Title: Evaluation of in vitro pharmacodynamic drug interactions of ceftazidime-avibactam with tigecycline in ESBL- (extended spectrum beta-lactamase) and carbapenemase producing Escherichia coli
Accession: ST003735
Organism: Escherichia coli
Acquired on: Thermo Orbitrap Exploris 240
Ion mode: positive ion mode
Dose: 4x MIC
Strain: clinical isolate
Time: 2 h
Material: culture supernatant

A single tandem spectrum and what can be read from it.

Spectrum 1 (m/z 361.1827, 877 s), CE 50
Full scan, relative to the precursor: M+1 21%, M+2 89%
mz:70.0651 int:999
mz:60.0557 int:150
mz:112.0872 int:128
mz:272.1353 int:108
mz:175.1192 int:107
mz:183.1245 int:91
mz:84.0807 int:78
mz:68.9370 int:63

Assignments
1 (361.1827): Ion C13H25N6O6+, likely [M+H]+ of C13H24N6O6; structure open.
Peak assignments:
- 70.0651 C4H8N+
- 84.0807 C5H10N+
- 112.0872 C5H10N3+
- 175.1192 C6H15N4O2+
- 183.1245 C8H15N4O+
- 272.1353 C10H18N5O4+
Chance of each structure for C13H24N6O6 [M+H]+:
- Arg-Gly-Glu, NC(N)=NCCCC(N)C(=O)NCC(=O)NC(CCC(=O)O)C(=O)O 0.10
- something else 0.90
